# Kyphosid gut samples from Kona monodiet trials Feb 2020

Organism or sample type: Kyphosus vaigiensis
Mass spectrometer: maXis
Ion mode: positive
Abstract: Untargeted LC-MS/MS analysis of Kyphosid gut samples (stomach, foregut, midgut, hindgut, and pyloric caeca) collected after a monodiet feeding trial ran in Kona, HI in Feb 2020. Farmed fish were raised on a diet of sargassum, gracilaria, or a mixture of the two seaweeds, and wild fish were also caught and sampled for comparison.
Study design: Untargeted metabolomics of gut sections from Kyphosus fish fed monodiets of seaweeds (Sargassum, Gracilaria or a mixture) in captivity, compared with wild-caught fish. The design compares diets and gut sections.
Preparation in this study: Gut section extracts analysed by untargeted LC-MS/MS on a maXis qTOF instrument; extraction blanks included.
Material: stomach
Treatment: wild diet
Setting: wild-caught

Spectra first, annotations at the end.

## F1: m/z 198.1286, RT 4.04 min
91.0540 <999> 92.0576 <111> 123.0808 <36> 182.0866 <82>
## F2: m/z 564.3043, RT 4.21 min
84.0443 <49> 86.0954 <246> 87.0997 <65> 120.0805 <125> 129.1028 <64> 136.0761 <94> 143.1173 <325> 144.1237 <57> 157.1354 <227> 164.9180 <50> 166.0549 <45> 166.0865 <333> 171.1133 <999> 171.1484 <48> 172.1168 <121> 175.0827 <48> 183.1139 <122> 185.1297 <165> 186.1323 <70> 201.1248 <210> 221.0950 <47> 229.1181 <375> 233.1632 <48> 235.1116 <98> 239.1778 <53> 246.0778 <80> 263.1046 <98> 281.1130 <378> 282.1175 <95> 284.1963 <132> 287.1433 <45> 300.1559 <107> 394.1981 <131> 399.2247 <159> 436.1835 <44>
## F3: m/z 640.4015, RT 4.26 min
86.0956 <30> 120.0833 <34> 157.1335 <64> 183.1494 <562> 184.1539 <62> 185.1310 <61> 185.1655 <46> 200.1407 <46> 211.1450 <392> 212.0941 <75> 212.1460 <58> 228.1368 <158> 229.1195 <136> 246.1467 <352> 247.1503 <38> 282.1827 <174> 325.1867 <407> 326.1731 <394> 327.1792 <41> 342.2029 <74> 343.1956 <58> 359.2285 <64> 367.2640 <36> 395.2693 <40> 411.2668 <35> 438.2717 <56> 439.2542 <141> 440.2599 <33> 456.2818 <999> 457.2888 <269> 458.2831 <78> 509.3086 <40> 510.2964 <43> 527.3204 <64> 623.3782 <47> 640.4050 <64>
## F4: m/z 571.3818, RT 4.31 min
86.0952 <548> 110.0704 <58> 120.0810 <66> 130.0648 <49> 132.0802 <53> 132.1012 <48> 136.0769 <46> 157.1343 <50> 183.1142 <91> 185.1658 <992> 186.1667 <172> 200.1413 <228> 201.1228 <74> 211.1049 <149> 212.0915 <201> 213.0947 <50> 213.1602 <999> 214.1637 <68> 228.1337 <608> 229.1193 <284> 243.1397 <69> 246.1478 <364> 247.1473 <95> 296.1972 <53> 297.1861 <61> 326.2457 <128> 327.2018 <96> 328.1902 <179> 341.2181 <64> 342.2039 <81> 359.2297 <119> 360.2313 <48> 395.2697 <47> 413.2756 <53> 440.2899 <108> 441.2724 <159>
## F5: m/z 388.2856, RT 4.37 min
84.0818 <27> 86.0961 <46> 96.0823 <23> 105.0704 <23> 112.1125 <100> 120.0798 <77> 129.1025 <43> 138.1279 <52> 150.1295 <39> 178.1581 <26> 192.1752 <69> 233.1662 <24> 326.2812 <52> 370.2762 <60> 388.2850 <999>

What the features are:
F1 (198.1286): Composition C14H16N+; not identified further.
Peaks: 91.0540 C7H7+ (loss of C7H9N)
F2 (564.3043): C27H42N5O8+; most likely C27H41N5O8 as [M+H]+. No structure assigned.
Peaks: 84.0443 C4H6NO+; 86.0954 C5H12N+; 120.0805 C8H10N+; 129.1028 C6H13N2O+; 136.0761 C8H10NO+; 143.1173 C7H15N2O+; 144.1237 C5H14N5+; 166.0865 C9H12NO2+; 171.1133 C8H15N2O2+; 171.1484 C9H19N2O+; 175.0827 C5H11N4O3+; 183.1139 C9H15N2O2+; 221.0950 C16H13O+; 229.1181 C10H17N2O4+; 235.1116 C17H15O+; 239.1778 C18H23+; 246.0778 C14H8N5+; 281.1130 C13H17N2O5+; 284.1963 C14H26N3O3+; 300.1559 C13H22N3O5+
F3 (640.4015): C30H54N7O8+; most likely C30H53N7O8 as [M+H]+. No structure assigned.
Peaks: 157.1335 C8H17N2O+; 183.1494 C10H19N2O+; 185.1310 C14H17+; 185.1655 C10H21N2O+; 211.1450 C11H19N2O2+; 359.2285 C16H31N4O5+; 438.2717 C21H36N5O5+; 439.2542 C21H35N4O6+; 456.2818 C21H38N5O6+ (loss of C9H16N2O2); 457.2888 C23H41N2O7+ (loss of C7H13N5O); 458.2831 C22H40N3O7+ (loss of C8H14N4O); 623.3782 C30H51N6O8+ (loss of NH3); 640.4050 C30H54N7O8+ precursor
F4 (571.3818): C27H51N6O7+; most likely C27H50N6O7 as [M+H]+. No structure assigned.
Peaks: 86.0952 C5H12N+; 110.0704 C5H8N3+; 120.0810 C8H10N+; 130.0648 C9H8N+; 132.0802 C9H10N+; 132.1012 C6H14NO2+; 157.1343 C8H17N2O+; 185.1658 C10H21N2O+; 201.1228 C9H17N2O3+; 213.1602 C11H21N2O2+; 228.1337 C10H18N3O3+; 246.1478 C15H20NO2+; 247.1473 C19H19+; 296.1972 C15H26N3O3+; 327.2018 C15H27N4O4+; 341.2181 C16H29N4O4+; 342.2039 C16H28N3O5+; 359.2297 C16H31N4O5+; 395.2697 C25H35N2O2+ (loss of C2H16N4O5); 413.2756 C20H37N4O5+ (loss of C7H14N2O2); 440.2899 C26H38N3O3+ (loss of CH13N3O4)
F5 (388.2856): Tentative composition C24H38NO3+.
Peaks: 84.0818 C5H10N+; 86.0961 C5H12N+; 105.0704 C8H9+; 112.1125 C7H14N+; 120.0798 C8H10N+; 138.1279 C9H16N+; 178.1581 C12H20N+; 192.1752 C13H22N+ (loss of C11H16O3); 370.2762 C24H36NO2+ (loss of H2O); 388.2850 C24H38NO3+ precursor
Ranked candidates for C24H37NO3 [M+H]+: CC12CCC3C(CC4OC45CC(O)CCC35C)C1CC(N1CCCCC1)C2=O 8%; CC12CCC3C(CC4OC45CC4OC4CC35C)C1CC(N1CCCCC1)C2O 7%; not listed 85%
